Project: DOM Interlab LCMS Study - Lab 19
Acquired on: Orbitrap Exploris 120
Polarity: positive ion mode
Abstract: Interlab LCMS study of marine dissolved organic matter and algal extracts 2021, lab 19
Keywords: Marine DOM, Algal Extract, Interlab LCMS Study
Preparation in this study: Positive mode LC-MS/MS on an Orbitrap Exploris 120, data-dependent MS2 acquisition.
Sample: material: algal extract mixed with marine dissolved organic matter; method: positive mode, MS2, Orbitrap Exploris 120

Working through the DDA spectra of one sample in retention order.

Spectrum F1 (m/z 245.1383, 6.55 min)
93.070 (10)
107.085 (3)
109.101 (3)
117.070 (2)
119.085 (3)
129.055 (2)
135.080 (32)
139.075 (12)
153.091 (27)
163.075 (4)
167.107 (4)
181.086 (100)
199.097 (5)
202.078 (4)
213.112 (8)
Ion C12H21O5+, likely [M+H]+ of C12H20O5; structure open. Confidence 0.98.
Annotated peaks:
- 93.070: C7H9+
- 135.080: C9H11O+
- 139.075: C8H11O2+
- 153.091: C9H13O2+ (C3H8O3 lost)
- 163.075: C10H11O2+ (C2H10O3 lost)
- 167.107: C10H15O2+ (C2H6O3 lost)
- 181.086: C10H13O3+ (C2H8O2 lost)
- 199.097: C10H15O4+ (C2H6O lost)
- 213.112: C11H17O4+ (CH4O lost)

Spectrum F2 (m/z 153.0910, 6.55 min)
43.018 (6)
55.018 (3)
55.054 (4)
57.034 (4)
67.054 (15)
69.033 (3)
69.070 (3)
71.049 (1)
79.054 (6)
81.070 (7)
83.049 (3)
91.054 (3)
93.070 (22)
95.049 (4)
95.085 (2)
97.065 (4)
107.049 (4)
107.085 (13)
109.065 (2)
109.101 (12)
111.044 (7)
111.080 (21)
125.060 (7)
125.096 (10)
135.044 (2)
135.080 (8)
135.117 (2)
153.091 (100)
The ion is C9H13O2+. Confidence 1.00.
Annotated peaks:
- 43.018: C2H3O+
- 55.018: C3H3O+ (C6H10O lost)
- 55.054: C4H7+ (C5H6O2 lost)
- 57.034: C3H5O+ (C6H8O lost)
- 67.054: C5H7+ (C4H6O2 lost)
- 69.033: C4H5O+ (C5H8O lost)
- 69.070: C5H9+ (C4H4O2 lost)
- 71.049: C4H7O+ (C5H6O lost)
- 79.054: C6H7+ (C3H6O2 lost)
- 81.070: C6H9+ (C3H4O2 lost)
- 83.049: C5H7O+ (C4H6O lost)
- 91.054: C7H7+ (C2H6O2 lost)
- 93.070: C7H9+ (C2H4O2 lost)
- 95.049: C6H7O+ (C3H6O lost)
- 95.085: C7H11+ (C2H2O2 lost)
- 97.065: C6H9O+ (C3H4O lost)
- 107.049: C7H7O+ (C2H6O lost)
- 107.085: C8H11+ (CH2O2 lost)
- 109.065: C7H9O+ (C2H4O lost)
- 109.101: C8H13+ (CO2 lost)
- 111.044: C6H7O2+ (C3H6 lost)
- 111.080: C7H11O+ (C2H2O lost)
- 125.060: C7H9O2+ (C2H4 lost)
- 125.096: C8H13O+ (CO lost)
- 135.080: C9H11O+ (H2O lost)
- 153.091: precursor

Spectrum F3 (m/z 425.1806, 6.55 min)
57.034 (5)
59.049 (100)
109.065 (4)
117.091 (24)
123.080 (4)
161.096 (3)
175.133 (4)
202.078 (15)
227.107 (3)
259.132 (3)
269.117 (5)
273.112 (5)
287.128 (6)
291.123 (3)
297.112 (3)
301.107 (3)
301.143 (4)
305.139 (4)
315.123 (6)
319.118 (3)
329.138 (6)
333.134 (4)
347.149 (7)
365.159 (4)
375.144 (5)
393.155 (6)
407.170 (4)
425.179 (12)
Ion C21H29O9+, likely [M+H]+ of C21H28O9; structure open. Confidence 0.86.
Annotated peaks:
- 57.034: C3H5O+
- 59.049: C3H7O+
- 117.091: C6H13O2+
- 273.112: C16H17O4+
- 287.128: C17H19O4+
- 305.139: C17H21O5+
- 315.123: C18H19O5+
- 329.138: C19H21O5+ (C2H8O4 lost)
- 333.134: C18H21O6+ (C3H8O3 lost)
- 347.149: C19H23O6+ (C2H6O3 lost)
- 375.144: C20H23O7+ (CH6O2 lost)
- 393.155: C20H25O8+ (CH4O lost)
- 407.170: C21H27O8+ (H2O lost)
- 425.179: precursor

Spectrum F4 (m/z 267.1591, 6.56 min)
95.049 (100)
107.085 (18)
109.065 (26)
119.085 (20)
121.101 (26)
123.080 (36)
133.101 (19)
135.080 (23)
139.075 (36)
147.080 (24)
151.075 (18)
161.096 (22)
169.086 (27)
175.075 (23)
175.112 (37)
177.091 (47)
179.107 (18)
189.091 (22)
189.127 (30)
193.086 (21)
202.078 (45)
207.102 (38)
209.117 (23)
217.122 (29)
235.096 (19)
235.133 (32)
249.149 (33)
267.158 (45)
Ion C15H23O4+, likely [M+H]+ of C15H22O4; structure open. Confidence 0.90.
Annotated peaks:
- 95.049: C6H7O+
- 107.085: C8H11+
- 109.065: C7H9O+
- 119.085: C9H11+
- 133.101: C10H13+
- 135.080: C9H11O+
- 139.075: C8H11O2+
- 147.080: C10H11O+
- 151.075: C9H11O2+
- 161.096: C11H13O+
- 169.086: C9H13O3+ (C6H10O lost)
- 175.112: C12H15O+ (C3H8O3 lost)
- 177.091: C11H13O2+ (C4H10O2 lost)
- 179.107: C11H15O2+ (C4H8O2 lost)
- 189.091: C12H13O2+ (C3H10O2 lost)
- 189.127: C13H17O+ (C2H6O3 lost)
- 193.086: C11H13O3+ (C4H10O lost)
- 207.102: C12H15O3+ (C3H8O lost)
- 209.117: C12H17O3+ (C3H6O lost)
- 217.122: C14H17O2+ (CH6O2 lost)
- 235.133: C14H19O3+ (CH4O lost)
- 249.149: C15H21O3+ (H2O lost)
- 267.158: precursor

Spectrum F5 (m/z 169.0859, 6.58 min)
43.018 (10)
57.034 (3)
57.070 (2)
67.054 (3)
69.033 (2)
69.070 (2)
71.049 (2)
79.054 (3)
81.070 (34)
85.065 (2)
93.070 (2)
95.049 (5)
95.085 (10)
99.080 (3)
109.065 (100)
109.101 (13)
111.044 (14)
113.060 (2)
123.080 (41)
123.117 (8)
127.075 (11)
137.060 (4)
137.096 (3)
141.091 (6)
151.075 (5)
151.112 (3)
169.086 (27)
The ion is C9H13O3+. Confidence 1.00.
Annotated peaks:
- 43.018: C2H3O+
- 81.070: C6H9+ (C3H4O3 lost)
- 95.049: C6H7O+ (C3H6O2 lost)
- 95.085: C7H11+ (C2H2O3 lost)
- 109.065: C7H9O+ (C2H4O2 lost)
- 111.044: C6H7O2+ (C3H6O lost)
- 127.075: C7H11O2+ (C2H2O lost)
- 141.091: C8H13O2+ (CO lost)
- 151.075: C9H11O2+ (H2O lost)
- 169.086: precursor

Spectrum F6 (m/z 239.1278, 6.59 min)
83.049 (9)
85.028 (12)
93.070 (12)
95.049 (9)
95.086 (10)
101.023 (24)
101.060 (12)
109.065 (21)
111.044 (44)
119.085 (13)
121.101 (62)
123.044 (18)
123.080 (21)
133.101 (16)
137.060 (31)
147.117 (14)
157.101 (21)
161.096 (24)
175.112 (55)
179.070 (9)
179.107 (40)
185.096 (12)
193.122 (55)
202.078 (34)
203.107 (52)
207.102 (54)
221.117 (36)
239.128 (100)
The ion is C13H19O4+. Confidence 0.99.
Annotated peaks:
- 83.049: C5H7O+
- 85.028: C4H5O2+
- 93.070: C7H9+
- 95.049: C6H7O+
- 95.086: C7H11+
- 101.023: C4H5O3+
- 101.060: C5H9O2+
- 109.065: C7H9O+
- 111.044: C6H7O2+
- 119.085: C9H11+
- 123.044: C7H7O2+
- 133.101: C10H13+
- 137.060: C8H9O2+
- 147.117: C11H15+ (C2H4O4 lost)
- 157.101: C12H13+ (CH6O4 lost)
- 161.096: C11H13O+ (C2H6O3 lost)
- 175.112: C12H15O+ (CH2O2 + H2O lost)
- 179.070: C10H11O3+ (C3H8O lost)
- 179.107: C11H15O2+ (C2H4O2 lost)
- 185.096: C13H13O+ (3 H2O lost)
- 193.122: C12H17O2+ (CH2O2 lost)
- 203.107: C13H15O2+ (2 H2O lost)
- 207.102: C12H15O3+ (CH4O lost)
- 221.117: C13H17O3+ (H2O lost)
- 239.128: precursor

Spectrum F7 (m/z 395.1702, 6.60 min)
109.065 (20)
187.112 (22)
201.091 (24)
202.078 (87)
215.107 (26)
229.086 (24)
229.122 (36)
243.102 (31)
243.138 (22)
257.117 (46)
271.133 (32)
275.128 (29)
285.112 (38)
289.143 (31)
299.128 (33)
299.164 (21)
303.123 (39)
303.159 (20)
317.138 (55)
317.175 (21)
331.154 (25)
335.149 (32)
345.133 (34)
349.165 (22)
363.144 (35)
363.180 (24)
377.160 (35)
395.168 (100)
Ion C20H27O8+, likely [M+H]+ of C20H26O8; structure open. Confidence 0.93.
Annotated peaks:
- 109.065: C7H9O+
- 187.112: C13H15O+
- 201.091: C13H13O2+
- 215.107: C14H15O2+
- 229.086: C14H13O3+
- 229.122: C15H17O2+
- 243.102: C15H15O3+
- 243.138: C16H19O2+
- 257.117: C16H17O3+
- 271.133: C17H19O3+
- 275.128: C16H19O4+
- 285.112: C17H17O4+
- 289.143: C17H21O4+
- 299.128: C18H19O4+ (C2H8O4 lost)
- 299.164: C19H23O3+ (CH4O5 lost)
- 303.123: C17H19O5+ (C3H8O3 lost)
- 303.159: C18H23O4+ (C2H4O4 lost)
- 317.138: C18H21O5+ (C2H6O3 lost)
- 317.175: C19H25O4+ (CH2O4 lost)
- 331.154: C19H23O5+ (CH2O2 + H2O lost)
- 335.149: C18H23O6+ (C2H4O2 lost)
- 345.133: C19H21O6+ (CH6O2 lost)
- 349.165: C19H25O6+ (CH2O2 lost)
- 363.144: C19H23O7+ (CH4O lost)
- 377.160: C20H25O7+ (H2O lost)
- 395.168: precursor

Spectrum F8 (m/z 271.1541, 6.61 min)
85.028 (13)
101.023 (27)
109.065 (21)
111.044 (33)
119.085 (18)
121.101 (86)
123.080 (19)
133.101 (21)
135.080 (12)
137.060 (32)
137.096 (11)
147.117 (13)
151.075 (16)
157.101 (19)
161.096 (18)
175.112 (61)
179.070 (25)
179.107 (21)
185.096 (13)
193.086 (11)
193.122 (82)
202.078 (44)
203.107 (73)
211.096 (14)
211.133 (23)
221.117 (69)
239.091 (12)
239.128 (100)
Ion C14H23O5+, likely [M+H]+ of C14H22O5; structure open. Confidence 0.96.
Annotated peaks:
- 85.028: C4H5O2+
- 101.023: C4H5O3+
- 109.065: C7H9O+
- 111.044: C6H7O2+
- 119.085: C9H11+
- 133.101: C10H13+
- 135.080: C9H11O+
- 137.060: C8H9O2+
- 137.096: C9H13O+
- 147.117: C11H15+
- 151.075: C9H11O2+
- 157.101: C12H13+
- 161.096: C11H13O+
- 175.112: C12H15O+ (C2H8O4 lost)
- 179.107: C11H15O2+ (C3H8O3 lost)
- 185.096: C13H13O+ (CH10O4 lost)
- 193.086: C11H13O3+ (C3H10O2 lost)
- 193.122: C12H17O2+ (C2H6O3 lost)
- 203.107: C13H15O2+ (CH8O3 lost)
- 211.096: C11H15O4+ (C3H8O lost)
- 211.133: C12H19O3+ (C2H4O2 lost)
- 221.117: C13H17O3+ (CH6O2 lost)
- 239.128: C13H19O4+ (CH4O lost)

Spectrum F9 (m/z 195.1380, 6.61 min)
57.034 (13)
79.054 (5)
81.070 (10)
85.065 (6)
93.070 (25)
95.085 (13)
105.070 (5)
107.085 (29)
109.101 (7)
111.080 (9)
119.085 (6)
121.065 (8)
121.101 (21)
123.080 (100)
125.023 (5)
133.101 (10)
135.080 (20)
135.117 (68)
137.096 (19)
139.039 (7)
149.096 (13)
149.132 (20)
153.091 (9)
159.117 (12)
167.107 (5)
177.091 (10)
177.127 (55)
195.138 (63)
The ion is C12H19O2+. Confidence 1.00.
Annotated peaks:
- 57.034: C3H5O+
- 79.054: C6H7+
- 81.070: C6H9+
- 85.065: C5H9O+
- 93.070: C7H9+
- 95.085: C7H11+
- 105.070: C8H9+ (C4H10O2 lost)
- 107.085: C8H11+ (C4H8O2 lost)
- 109.101: C8H13+ (C4H6O2 lost)
- 111.080: C7H11O+ (C5H8O lost)
- 119.085: C9H11+ (C3H8O2 lost)
- 121.065: C8H9O+ (C4H10O lost)
- 133.101: C10H13+ (C2H6O2 lost)
- 135.080: C9H11O+ (C3H8O lost)
- 135.117: C10H15+ (C2H4O2 lost)
- 137.096: C9H13O+ (C3H6O lost)
- 149.096: C10H13O+ (C2H6O lost)
- 149.132: C11H17+ (CH2O2 lost)
- 153.091: C9H13O2+ (C3H6 lost)
- 159.117: C12H15+ (2 H2O lost)
- 167.107: C10H15O2+ (C2H4 lost)
- 177.127: C12H17O+ (H2O lost)
- 195.138: precursor

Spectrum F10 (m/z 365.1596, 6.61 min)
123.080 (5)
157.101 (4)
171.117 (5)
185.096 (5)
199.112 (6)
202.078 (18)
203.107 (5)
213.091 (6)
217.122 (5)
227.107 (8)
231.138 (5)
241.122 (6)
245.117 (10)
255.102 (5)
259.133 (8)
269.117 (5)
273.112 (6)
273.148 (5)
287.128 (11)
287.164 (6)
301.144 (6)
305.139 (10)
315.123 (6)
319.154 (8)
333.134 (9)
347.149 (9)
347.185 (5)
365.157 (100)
The ion is C19H25O7+. Confidence 1.00.
Annotated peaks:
- 157.101: C12H13+
- 171.117: C13H15+
- 185.096: C13H13O+
- 199.112: C14H15O+
- 203.107: C13H15O2+
- 213.091: C14H13O2+
- 217.122: C14H17O2+
- 227.107: C15H15O2+
- 231.138: C15H19O2+
- 241.122: C16H17O2+
- 245.117: C15H17O3+
- 255.102: C16H15O3+
- 259.133: C16H19O3+
- 269.117: C17H17O3+ (C2H8O4 lost)
- 273.112: C16H17O4+ (C3H8O3 lost)
- 273.148: C17H21O3+ (C2H4O4 lost)
- 287.128: C17H19O4+ (C2H6O3 lost)
- 287.164: C18H23O3+ (CH2O4 lost)
- 301.144: C18H21O4+ (CH2O2 + H2O lost)
- 305.139: C17H21O5+ (C2H4O2 lost)
- 315.123: C18H19O5+ (CH6O2 lost)
- 319.154: C18H23O5+ (CH2O2 lost)
- 333.134: C18H21O6+ (CH4O lost)
- 347.149: C19H23O6+ (H2O lost)
- 365.157: precursor

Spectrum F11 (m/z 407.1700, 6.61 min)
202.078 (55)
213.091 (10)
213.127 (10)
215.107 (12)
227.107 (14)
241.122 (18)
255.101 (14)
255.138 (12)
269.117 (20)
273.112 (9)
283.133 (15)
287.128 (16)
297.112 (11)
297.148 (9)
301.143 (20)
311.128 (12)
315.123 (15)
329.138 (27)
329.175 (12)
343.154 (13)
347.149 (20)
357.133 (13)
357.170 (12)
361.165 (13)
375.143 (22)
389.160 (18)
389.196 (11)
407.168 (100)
Ion C21H27O8+, likely [M+H]+ of C21H26O8; structure open. Confidence 0.84.
Annotated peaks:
- 213.091: C14H13O2+
- 213.127: C15H17O+
- 215.107: C14H15O2+
- 227.107: C15H15O2+
- 241.122: C16H17O2+
- 255.101: C16H15O3+
- 255.138: C17H19O2+
- 269.117: C17H17O3+
- 273.112: C16H17O4+
- 283.133: C18H19O3+
- 287.128: C17H19O4+
- 297.112: C18H17O4+
- 297.148: C19H21O3+
- 301.143: C18H21O4+
- 311.128: C19H19O4+ (C2H8O4 lost)
- 315.123: C18H19O5+ (C3H8O3 lost)
- 329.138: C19H21O5+ (C2H6O3 lost)
- 329.175: C20H25O4+ (CH2O4 lost)
- 343.154: C20H23O5+ (CH2O2 + H2O lost)
- 347.149: C19H23O6+ (C2H4O2 lost)
- 357.133: C20H21O6+ (CH6O2 lost)
- 361.165: C20H25O6+ (CH2O2 lost)
- 375.143: C20H23O7+ (CH4O lost)
- 389.160: C21H25O7+ (H2O lost)
- 407.168: precursor

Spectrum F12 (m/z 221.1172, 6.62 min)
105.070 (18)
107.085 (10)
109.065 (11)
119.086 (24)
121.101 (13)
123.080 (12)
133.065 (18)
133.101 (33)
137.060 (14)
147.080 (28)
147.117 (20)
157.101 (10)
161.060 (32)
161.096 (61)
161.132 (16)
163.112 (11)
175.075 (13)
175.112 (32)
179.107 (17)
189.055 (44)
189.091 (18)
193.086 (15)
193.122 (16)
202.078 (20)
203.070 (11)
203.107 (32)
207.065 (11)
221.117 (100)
The ion is C13H17O3+. Confidence 1.00.
Annotated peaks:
- 105.070: C8H9+
- 107.085: C8H11+
- 109.065: C7H9O+
- 119.086: C9H11+
- 133.065: C9H9O+ (C4H8O2 lost)
- 133.101: C10H13+ (C3H4O3 lost)
- 137.060: C8H9O2+ (C5H8O lost)
- 147.080: C10H11O+ (C3H6O2 lost)
- 147.117: C11H15+ (C2H2O3 lost)
- 157.101: C12H13+ (CH2O2 + H2O lost)
- 161.060: C10H9O2+ (C3H8O lost)
- 161.096: C11H13O+ (C2H4O2 lost)
- 163.112: C11H15O+ (C2H2O2 lost)
- 175.075: C11H11O2+ (C2H6O lost)
- 175.112: C12H15O+ (CH2O2 lost)
- 179.107: C11H15O2+ (C2H2O lost)
- 189.091: C12H13O2+ (CH4O lost)
- 193.086: C11H13O3+ (C2H4 lost)
- 193.122: C12H17O2+ (CO lost)
- 203.107: C13H15O2+ (H2O lost)
- 221.117: precursor

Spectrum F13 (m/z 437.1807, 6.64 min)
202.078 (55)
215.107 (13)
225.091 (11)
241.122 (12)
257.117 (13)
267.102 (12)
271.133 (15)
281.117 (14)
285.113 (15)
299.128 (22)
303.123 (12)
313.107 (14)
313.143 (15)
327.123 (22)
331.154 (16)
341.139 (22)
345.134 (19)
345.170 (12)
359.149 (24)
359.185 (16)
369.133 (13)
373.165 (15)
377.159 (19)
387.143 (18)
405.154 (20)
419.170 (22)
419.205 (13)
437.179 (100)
Ion C22H29O9+, likely [M+H]+ of C22H28O9; structure open. Confidence 0.87.
Annotated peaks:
- 215.107: C14H15O2+
- 225.091: C15H13O2+
- 241.122: C16H17O2+
- 257.117: C16H17O3+
- 271.133: C17H19O3+
- 285.113: C17H17O4+
- 299.128: C18H19O4+
- 303.123: C17H19O5+
- 313.143: C19H21O4+
- 327.123: C19H19O5+
- 331.154: C19H23O5+
- 341.139: C20H21O5+ (C2H8O4 lost)
- 345.134: C19H21O6+ (C3H8O3 lost)
- 345.170: C20H25O5+ (C2H4O4 lost)
- 359.149: C20H23O6+ (C2H6O3 lost)
- 359.185: C21H27O5+ (CH2O4 lost)
- 369.133: C21H21O6+ (CH8O3 lost)
- 373.165: C21H25O6+ (CH2O2 + H2O lost)
- 377.159: C20H25O7+ (C2H4O2 lost)
- 387.143: C21H23O7+ (CH6O2 lost)
- 405.154: C21H25O8+ (CH4O lost)
- 419.170: C22H27O8+ (H2O lost)
- 437.179: precursor

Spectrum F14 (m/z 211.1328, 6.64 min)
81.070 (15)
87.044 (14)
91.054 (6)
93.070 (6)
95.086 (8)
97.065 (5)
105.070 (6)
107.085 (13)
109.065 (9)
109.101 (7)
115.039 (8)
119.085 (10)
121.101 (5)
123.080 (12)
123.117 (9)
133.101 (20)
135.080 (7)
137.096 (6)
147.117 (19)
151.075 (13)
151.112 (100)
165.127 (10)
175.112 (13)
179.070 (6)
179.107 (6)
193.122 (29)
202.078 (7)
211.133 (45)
The ion is C12H19O3+. Confidence 1.00.
Annotated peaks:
- 81.070: C6H9+
- 87.044: C4H7O2+
- 91.054: C7H7+
- 93.070: C7H9+
- 95.086: C7H11+
- 97.065: C6H9O+
- 105.070: C8H9+
- 107.085: C8H11+
- 109.065: C7H9O+
- 109.101: C8H13+
- 115.039: C5H7O3+ (C7H12 lost)
- 119.085: C9H11+ (C3H8O3 lost)
- 123.117: C9H15+ (C3H4O3 lost)
- 133.101: C10H13+ (C2H6O3 lost)
- 135.080: C9H11O+ (C3H8O2 lost)
- 137.096: C9H13O+ (C3H6O2 lost)
- 147.117: C11H15+ (CH2O2 + H2O lost)
- 151.075: C9H11O2+ (C3H8O lost)
- 151.112: C10H15O+ (C2H4O2 lost)
- 165.127: C11H17O+ (CH2O2 lost)
- 175.112: C12H15O+ (2 H2O lost)
- 179.107: C11H15O2+ (CH4O lost)
- 193.122: C12H17O2+ (H2O lost)
- 211.133: precursor

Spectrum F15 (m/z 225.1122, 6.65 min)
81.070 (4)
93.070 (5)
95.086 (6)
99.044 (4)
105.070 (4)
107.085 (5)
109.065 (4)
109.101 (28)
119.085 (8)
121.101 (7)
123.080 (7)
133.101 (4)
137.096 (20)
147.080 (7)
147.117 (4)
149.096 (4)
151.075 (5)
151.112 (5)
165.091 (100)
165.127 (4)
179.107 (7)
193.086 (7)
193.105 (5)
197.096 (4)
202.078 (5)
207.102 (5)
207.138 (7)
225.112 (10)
Ion C12H17O4+, likely [M+H]+ of C12H16O4; structure open. Confidence 0.92.
Annotated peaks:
- 81.070: C6H9+
- 93.070: C7H9+
- 95.086: C7H11+
- 99.044: C5H7O2+
- 107.085: C8H11+
- 109.065: C7H9O+
- 109.101: C8H13+
- 119.085: C9H11+
- 133.101: C10H13+ (C2H4O4 lost)
- 137.096: C9H13O+ (C3H4O3 lost)
- 147.080: C10H11O+ (C2H6O3 lost)
- 149.096: C10H13O+ (C2H4O3 lost)
- 151.075: C9H11O2+ (C3H6O2 lost)
- 151.112: C10H15O+ (C2H2O3 lost)
- 165.091: C10H13O2+ (C2H4O2 lost)
- 179.107: C11H15O2+ (CH2O2 lost)
- 193.086: C11H13O3+ (CH4O lost)
- 207.102: C12H15O3+ (H2O lost)
- 225.112: precursor
Ranked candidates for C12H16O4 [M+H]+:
- COC(=O)C12CCC(C)(C(=O)C1=O)C2(C)C (0.25)
- CC(=O)OC1CC2C(=O)C(=O)C1(C)C2(C)C (0.25)
- methyl 5-methyl-2,6-dioxobicyclo[3.3.1]nonane-1-carboxylate, COC(=O)C12CCC(=O)C(C)(CCC1=O)C2 (0.12)
- C=C(C)C1(C(=O)OC)CCC(=O)C(C)C1=O (0.09)
- not listed (0.29)

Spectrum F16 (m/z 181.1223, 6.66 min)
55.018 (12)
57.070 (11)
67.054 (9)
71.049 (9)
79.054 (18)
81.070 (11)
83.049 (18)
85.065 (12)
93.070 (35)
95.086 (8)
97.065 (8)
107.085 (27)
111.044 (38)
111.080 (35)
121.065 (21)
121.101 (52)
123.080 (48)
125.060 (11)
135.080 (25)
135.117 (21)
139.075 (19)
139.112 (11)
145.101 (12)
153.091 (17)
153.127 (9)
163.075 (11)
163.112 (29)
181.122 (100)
The ion is C11H17O2+. Confidence 1.00.
Annotated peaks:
- 55.018: C3H3O+
- 57.070: C4H9+
- 67.054: C5H7+
- 71.049: C4H7O+
- 79.054: C6H7+
- 81.070: C6H9+
- 83.049: C5H7O+ (C6H10O lost)
- 85.065: C5H9O+ (C6H8O lost)
- 93.070: C7H9+ (C4H8O2 lost)
- 95.086: C7H11+ (C4H6O2 lost)
- 97.065: C6H9O+ (C5H8O lost)
- 107.085: C8H11+ (C3H6O2 lost)
- 111.044: C6H7O2+ (C5H10 lost)
- 111.080: C7H11O+ (C4H6O lost)
- 121.065: C8H9O+ (C3H8O lost)
- 125.060: C7H9O2+ (C4H8 lost)
- 135.080: C9H11O+ (C2H6O lost)
- 135.117: C10H15+ (CH2O2 lost)
- 139.075: C8H11O2+ (C3H6 lost)
- 139.112: C9H15O+ (C2H2O lost)
- 145.101: C11H13+ (2 H2O lost)
- 153.091: C9H13O2+ (C2H4 lost)
- 153.127: C10H17O+ (CO lost)
- 163.112: C11H15O+ (H2O lost)
- 181.122: precursor

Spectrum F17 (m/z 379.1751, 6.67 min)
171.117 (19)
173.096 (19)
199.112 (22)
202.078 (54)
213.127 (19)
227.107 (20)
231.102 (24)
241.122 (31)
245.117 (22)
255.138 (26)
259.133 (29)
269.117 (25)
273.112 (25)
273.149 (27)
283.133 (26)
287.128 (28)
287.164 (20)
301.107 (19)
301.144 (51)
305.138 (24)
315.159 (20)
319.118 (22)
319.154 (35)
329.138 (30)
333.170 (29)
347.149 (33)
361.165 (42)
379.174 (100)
Ion C20H27O7+, likely [M+H]+ of C20H26O7; structure open. Confidence 0.89.
Annotated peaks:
- 171.117: C13H15+
- 173.096: C12H13O+
- 199.112: C14H15O+
- 213.127: C15H17O+
- 227.107: C15H15O2+
- 231.102: C14H15O3+
- 241.122: C16H17O2+
- 245.117: C15H17O3+
- 255.138: C17H19O2+
- 259.133: C16H19O3+
- 269.117: C17H17O3+
- 273.112: C16H17O4+
- 273.149: C17H21O3+
- 283.133: C18H19O3+ (C2H8O4 lost)
- 287.128: C17H19O4+ (C3H8O3 lost)
- 287.164: C18H23O3+ (C2H4O4 lost)
- 301.107: C17H17O5+ (C3H10O2 lost)
- 301.144: C18H21O4+ (C2H6O3 lost)
- 305.138: C17H21O5+ (C3H6O2 lost)
- 315.159: C19H23O4+ (CH2O2 + H2O lost)
- 319.118: C17H19O6+ (C3H8O lost)
- 319.154: C18H23O5+ (C2H4O2 lost)
- 329.138: C19H21O5+ (CH6O2 lost)
- 333.170: C19H25O5+ (CH2O2 lost)
- 347.149: C19H23O6+ (CH4O lost)
- 361.165: C20H25O6+ (H2O lost)
- 379.174: precursor

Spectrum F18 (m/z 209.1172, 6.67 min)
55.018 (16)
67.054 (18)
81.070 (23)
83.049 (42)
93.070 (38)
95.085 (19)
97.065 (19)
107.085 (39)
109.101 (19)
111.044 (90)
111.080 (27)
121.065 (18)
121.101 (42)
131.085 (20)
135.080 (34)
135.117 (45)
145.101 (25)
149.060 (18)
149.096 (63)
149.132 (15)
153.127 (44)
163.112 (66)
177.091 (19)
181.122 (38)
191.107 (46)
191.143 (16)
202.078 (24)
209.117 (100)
The ion is C12H17O3+. Confidence 1.00.
Annotated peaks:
- 55.018: C3H3O+
- 67.054: C5H7+
- 81.070: C6H9+
- 83.049: C5H7O+
- 93.070: C7H9+
- 95.085: C7H11+
- 97.065: C6H9O+
- 107.085: C8H11+
- 109.101: C8H13+
- 111.044: C6H7O2+ (C6H10O lost)
- 111.080: C7H11O+ (C5H6O2 lost)
- 121.065: C8H9O+ (C4H8O2 lost)
- 131.085: C10H11+ (C2H6O3 lost)
- 135.080: C9H11O+ (C3H6O2 lost)
- 135.117: C10H15+ (C2H2O3 lost)
- 145.101: C11H13+ (CH2O2 + H2O lost)
- 149.060: C9H9O2+ (C3H8O lost)
- 149.096: C10H13O+ (C2H4O2 lost)
- 153.127: C10H17O+ (C2O2 lost)
- 163.112: C11H15O+ (CH2O2 lost)
- 177.091: C11H13O2+ (CH4O lost)
- 181.122: C11H17O2+ (CO lost)
- 191.107: C12H15O2+ (H2O lost)
- 209.117: precursor

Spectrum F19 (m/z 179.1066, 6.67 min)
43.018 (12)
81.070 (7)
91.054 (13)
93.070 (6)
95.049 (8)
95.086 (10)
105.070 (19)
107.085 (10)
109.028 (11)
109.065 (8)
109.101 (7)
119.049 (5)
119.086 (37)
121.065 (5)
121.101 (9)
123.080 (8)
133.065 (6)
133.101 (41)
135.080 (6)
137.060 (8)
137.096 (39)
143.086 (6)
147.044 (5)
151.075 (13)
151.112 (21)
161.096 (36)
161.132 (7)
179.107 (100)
The ion is C11H15O2+. Confidence 1.00.
Annotated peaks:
- 43.018: C2H3O+
- 81.070: C6H9+ (C5H6O2 lost)
- 91.054: C7H7+ (C4H8O2 lost)
- 93.070: C7H9+ (C4H6O2 lost)
- 95.049: C6H7O+ (C5H8O lost)
- 95.086: C7H11+ (C4H4O2 lost)
- 105.070: C8H9+ (C3H6O2 lost)
- 107.085: C8H11+ (C3H4O2 lost)
- 109.028: C6H5O2+ (C5H10 lost)
- 109.065: C7H9O+ (C4H6O lost)
- 109.101: C8H13+ (C3H2O2 lost)
- 119.049: C8H7O+ (C3H8O lost)
- 119.086: C9H11+ (C2H4O2 lost)
- 121.065: C8H9O+ (C3H6O lost)
- 133.065: C9H9O+ (C2H6O lost)
- 133.101: C10H13+ (CH2O2 lost)
- 135.080: C9H11O+ (C2H4O lost)
- 137.060: C8H9O2+ (C3H6 lost)
- 137.096: C9H13O+ (C2H2O lost)
- 143.086: C11H11+ (2 H2O lost)
- 151.075: C9H11O2+ (C2H4 lost)
- 151.112: C10H15O+ (CO lost)
- 161.096: C11H13O+ (H2O lost)
- 179.107: precursor

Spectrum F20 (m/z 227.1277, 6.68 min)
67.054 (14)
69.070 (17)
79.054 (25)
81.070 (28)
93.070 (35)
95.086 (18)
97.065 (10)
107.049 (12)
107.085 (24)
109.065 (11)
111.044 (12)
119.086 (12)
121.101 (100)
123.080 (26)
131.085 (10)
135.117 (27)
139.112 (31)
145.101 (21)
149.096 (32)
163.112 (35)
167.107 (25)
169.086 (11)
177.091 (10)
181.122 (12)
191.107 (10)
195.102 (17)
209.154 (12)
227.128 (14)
The ion is C12H19O4+. Confidence 1.00.
Annotated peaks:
- 67.054: C5H7+
- 69.070: C5H9+
- 79.054: C6H7+
- 81.070: C6H9+
- 93.070: C7H9+
- 95.086: C7H11+
- 97.065: C6H9O+
- 107.049: C7H7O+
- 107.085: C8H11+
- 109.065: C7H9O+
- 111.044: C6H7O2+
- 119.086: C9H11+
- 131.085: C10H11+ (C2H8O4 lost)
- 135.117: C10H15+ (C2H4O4 lost)
- 139.112: C9H15O+ (C3H4O3 lost)
- 145.101: C11H13+ (CH6O4 lost)
- 149.096: C10H13O+ (C2H6O3 lost)
- 163.112: C11H15O+ (CH2O2 + H2O lost)
- 167.107: C10H15O2+ (C2H4O2 lost)
- 169.086: C9H13O3+ (C3H6O lost)
- 177.091: C11H13O2+ (CH6O2 lost)
- 181.122: C11H17O2+ (CH2O2 lost)
- 191.107: C12H15O2+ (2 H2O lost)
- 195.102: C11H15O3+ (CH4O lost)
- 227.128: precursor
